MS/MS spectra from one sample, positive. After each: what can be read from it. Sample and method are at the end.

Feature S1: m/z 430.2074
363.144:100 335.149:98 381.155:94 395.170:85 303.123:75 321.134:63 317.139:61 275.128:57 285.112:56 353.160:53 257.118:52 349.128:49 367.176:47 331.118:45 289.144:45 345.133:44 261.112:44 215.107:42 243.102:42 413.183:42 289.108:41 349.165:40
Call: Fragments: 395.170 C20H27O8+, 381.155 C19H25O8+, 363.144 C19H23O7+, 335.149 C18H23O6+. Likely formula C20H28O9 ([M+NH4]+, ion C20H32NO9+). (p = 0.98). RT 432 s.

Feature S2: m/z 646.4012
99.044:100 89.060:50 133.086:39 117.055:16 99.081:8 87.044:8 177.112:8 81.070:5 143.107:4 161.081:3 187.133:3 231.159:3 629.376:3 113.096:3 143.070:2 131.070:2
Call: Main product ions: 133.086 C6H13O3+, 117.055 C5H9O3+, 99.081 C6H11O+, 99.044 C5H7O2+, 89.060 C4H9O2+, 87.044 C4H7O2+. Likely formula C29H56O14 ([M+NH4]+, ion C29H60NO14+). Class: Carboxylic acids and derivatives. (p = 0.99). RT 420 s.
Ranked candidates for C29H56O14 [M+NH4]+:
C#CCOCCOCCOCCOCCOCCOCCOCCOCCOCCOCCOCCOCCOCCO: 0.21
not listed: 0.79

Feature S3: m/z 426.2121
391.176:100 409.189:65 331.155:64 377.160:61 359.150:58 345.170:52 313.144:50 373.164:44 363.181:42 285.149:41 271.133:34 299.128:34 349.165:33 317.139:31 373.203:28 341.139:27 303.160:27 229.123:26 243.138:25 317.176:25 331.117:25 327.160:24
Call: Peaks explained: 391.176 C21H27O7+, 377.160 C20H25O7+, 359.150 C20H23O6+, 345.170 C20H25O5+, 331.155 C19H23O5+, 313.144 C19H21O4+. Likely formula C21H28O8 ([M+NH4]+, ion C21H32NO8+). (p = 0.97). RT 436 s.

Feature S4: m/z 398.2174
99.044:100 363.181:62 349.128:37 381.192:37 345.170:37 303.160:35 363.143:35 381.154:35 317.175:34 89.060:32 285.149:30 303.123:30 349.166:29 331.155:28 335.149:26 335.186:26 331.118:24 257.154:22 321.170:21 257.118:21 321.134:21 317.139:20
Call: Fragment formulas: 363.181 C20H27O6+, 99.044 C5H7O2+. Likely formula C20H28O7 ([M+NH4]+, ion C20H32NO7+). (p = 0.96). RT 438 s.

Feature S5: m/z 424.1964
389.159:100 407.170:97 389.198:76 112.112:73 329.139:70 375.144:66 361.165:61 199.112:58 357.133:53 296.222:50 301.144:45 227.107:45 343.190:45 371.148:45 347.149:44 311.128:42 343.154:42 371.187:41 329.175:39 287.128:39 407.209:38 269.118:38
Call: Main product ions: 407.170 C21H27O8+, 389.159 C21H25O7+, 375.144 C20H23O7+, 329.139 C19H21O5+. Ion formula C21H30NO8+; adduct and structure open. (p = 0.99). RT 441 s.

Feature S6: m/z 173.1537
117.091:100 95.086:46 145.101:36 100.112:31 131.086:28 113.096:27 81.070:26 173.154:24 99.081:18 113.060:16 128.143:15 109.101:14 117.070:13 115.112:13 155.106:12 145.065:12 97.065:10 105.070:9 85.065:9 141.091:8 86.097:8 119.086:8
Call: Peaks explained: 117.091 C6H13O2+, 113.096 C7H13O+, 95.086 C7H11+, 81.070 C6H9+. Likely formula C10H20O2 ([M+H]+, ion C10H21O2+). (p = 0.94). RT 423 s.

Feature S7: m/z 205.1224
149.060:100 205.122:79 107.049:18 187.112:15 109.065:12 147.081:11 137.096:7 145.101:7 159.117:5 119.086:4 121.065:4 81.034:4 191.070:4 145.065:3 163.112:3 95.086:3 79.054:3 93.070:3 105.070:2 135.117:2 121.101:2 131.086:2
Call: Fragments: 187.112 C13H15O+, 149.060 C9H9O2+, 109.065 C7H9O+, 107.049 C7H7O+. Ion formula C13H17O2+; adduct and structure open. (p = 1.00). RT 434 s.

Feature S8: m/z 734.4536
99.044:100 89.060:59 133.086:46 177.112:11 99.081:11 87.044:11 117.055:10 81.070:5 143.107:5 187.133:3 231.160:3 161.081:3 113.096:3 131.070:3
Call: Peaks explained: 99.044 C5H7O2+, 89.060 C4H9O2+. Likely formula C33H64O16 ([M+NH4]+, ion C33H68NO16+). (p = 0.97). RT 427 s.

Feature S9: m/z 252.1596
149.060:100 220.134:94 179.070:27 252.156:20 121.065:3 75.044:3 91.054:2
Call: Fragment formulas: 220.134 C13H18NO2+, 179.070 C10H11O3+, 149.060 C9H9O2+. Likely formula C14H21NO3 ([M+H]+, ion C14H22NO3+). Class: Benzene and substituted derivatives. (p = 1.00). RT 440 s.
Ranked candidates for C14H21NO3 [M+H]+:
CCN(CC)C(=O)c1cccc(C(OC)OC)c1 (in silico): 0.14
N,N-diethyl-4-methoxy-3-(methoxymethyl)benzamide, CCN(CC)C(=O)c1ccc(OC)c(COC)c1: 0.04
not listed: 0.82

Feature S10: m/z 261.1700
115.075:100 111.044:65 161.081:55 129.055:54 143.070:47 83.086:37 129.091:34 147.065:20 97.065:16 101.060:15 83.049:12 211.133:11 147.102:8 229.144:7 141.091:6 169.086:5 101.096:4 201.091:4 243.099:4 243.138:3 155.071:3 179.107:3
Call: Assigned ions: 161.081 C7H13O4+, 129.055 C6H9O3+, 115.075 C6H11O2+, 111.044 C6H7O2+. Likely formula C13H24O5 ([M+H]+, ion C13H25O5+). (p = 0.99). RT 438 s.
Ranked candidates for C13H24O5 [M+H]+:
6-O-(6-hydroxyhexyl) 1-O-methyl hexanedioate, COC(=O)CCCCC(=O)OCCCCCCO: 0.10
not listed: 0.90

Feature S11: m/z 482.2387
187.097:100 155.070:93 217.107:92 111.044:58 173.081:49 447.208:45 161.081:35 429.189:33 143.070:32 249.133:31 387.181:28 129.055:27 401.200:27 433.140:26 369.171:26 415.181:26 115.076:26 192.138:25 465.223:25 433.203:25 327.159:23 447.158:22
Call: Fragment formulas: 217.107 C10H17O5+, 187.097 C9H15O4+, 155.070 C8H11O3+, 111.044 C6H7O2+. Ion formula C24H36NO9+; adduct and structure open. (p = 0.91). RT 434 s.

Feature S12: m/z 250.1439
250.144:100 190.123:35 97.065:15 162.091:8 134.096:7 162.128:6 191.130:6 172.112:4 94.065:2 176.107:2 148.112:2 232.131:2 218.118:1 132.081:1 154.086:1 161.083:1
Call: Main product ions: 190.123 C12H16NO+, 162.091 C10H12NO+, 97.065 C6H9O+. Ion formula C14H20NO3+; adduct and structure open. (p = 1.00). RT 429 s.

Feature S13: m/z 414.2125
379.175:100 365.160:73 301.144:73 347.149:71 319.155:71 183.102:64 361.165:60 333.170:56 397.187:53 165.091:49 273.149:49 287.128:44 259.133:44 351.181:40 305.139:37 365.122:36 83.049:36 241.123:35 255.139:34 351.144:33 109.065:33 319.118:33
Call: Main product ions: 379.175 C20H27O7+, 365.160 C19H25O7+. Likely formula C20H28O8 ([M+NH4]+, ion C20H32NO8+). (p = 0.96). RT 423 s.

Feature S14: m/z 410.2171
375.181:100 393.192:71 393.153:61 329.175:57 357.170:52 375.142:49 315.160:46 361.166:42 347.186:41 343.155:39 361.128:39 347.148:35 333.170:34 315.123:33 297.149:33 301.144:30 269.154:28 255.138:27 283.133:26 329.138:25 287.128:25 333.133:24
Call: Fragments: 393.192 C21H29O7+, 375.181 C21H27O6+, 357.170 C21H25O5+, 329.175 C20H25O4+. Likely formula C21H28O7 ([M+NH4]+, ion C21H32NO7+). (p = 0.96). RT 435 s.

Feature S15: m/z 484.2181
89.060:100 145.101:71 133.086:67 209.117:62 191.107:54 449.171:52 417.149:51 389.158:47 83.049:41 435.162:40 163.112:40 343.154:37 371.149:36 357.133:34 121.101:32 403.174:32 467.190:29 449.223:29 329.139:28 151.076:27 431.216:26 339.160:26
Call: Fragments: 209.117 C12H17O3+, 145.101 C11H13+, 133.086 C6H13O3+, 89.060 C4H9O2+. Ion formula C23H34NO10+; adduct and structure open. (p = 0.99). RT 433 s.

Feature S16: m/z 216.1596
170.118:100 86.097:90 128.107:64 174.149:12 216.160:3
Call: Fragments: 170.118 C9H16NO2+, 86.097 C5H12N+. Ethyl 3-(N-butylacetamido)propionate, CCCCN(CCC(=O)OCC)C(C)=O; C11H21NO3, [M+H]+. No standard was run. Class: Carboxylic acids and derivatives. (p = 0.96). RT 423 s.
Ranked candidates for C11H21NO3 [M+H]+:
Ethyl 3-(N-butylacetamido)propionate, CCCCN(CCC(=O)OCC)C(C)=O: 0.96
not listed: 0.04

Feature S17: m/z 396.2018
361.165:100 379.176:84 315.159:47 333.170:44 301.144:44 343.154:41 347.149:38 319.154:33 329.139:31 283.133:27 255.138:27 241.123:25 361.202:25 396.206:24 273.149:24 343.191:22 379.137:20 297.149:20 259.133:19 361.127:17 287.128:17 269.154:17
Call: Likely formula C20H26O7 ([M+NH4]+, ion C20H30NO7+). (p = 0.96). RT 432 s.

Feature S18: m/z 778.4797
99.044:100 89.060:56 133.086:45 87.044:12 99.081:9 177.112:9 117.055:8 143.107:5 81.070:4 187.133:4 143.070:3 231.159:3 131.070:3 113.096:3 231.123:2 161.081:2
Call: Main product ions: 177.112 C8H17O4+, 133.086 C6H13O3+, 99.081 C6H11O+, 99.044 C5H7O2+, 89.060 C4H9O2+, 87.044 C4H7O2+. Likely formula C35H68O17 ([M+NH4]+, ion C35H72NO17+). (p = 0.99). RT 429 s.
Ranked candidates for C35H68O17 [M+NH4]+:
C#CCOCCOCCOCCOCCOCCOCCOCCOCCOCCOCCOCCOCCOCCOCCOCCOCCO: 0.16
not listed: 0.84

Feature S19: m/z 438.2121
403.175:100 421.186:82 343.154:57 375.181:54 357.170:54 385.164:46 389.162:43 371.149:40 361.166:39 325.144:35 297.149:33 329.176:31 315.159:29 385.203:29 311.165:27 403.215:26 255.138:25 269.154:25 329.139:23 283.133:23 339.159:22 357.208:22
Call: Main product ions: 421.186 C22H29O8+, 403.175 C22H27O7+, 385.164 C22H25O6+, 375.181 C21H27O6+, 357.170 C21H25O5+, 343.154 C20H23O5+. Likely formula C22H28O8 ([M+NH4]+, ion C22H32NO8+). Class: Prenol lipids. (p = 0.97). RT 430 s.

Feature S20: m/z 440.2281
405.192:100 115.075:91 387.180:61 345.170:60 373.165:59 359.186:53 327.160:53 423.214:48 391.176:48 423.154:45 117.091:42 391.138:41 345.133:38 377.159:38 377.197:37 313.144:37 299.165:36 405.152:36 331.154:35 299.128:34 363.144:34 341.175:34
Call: Fragment formulas: 405.192 C22H29O7+, 387.180 C22H27O6+, 115.075 C6H11O2+. Likely formula C22H30O8 ([M+NH4]+, ion C22H34NO8+). (p = 0.97). RT 443 s.

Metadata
Source given for the study: environmental samples
Instrument: Q Exactive
Study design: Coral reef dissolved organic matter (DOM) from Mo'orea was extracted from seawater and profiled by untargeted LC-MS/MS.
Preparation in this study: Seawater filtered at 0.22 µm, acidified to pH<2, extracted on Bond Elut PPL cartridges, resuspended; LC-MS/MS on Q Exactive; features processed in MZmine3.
Method: Q Exactive LC-MS/MS, PPL extract
Material: seawater DOM (PPL extract)
Setting: coral reef, Mo'orea
Project: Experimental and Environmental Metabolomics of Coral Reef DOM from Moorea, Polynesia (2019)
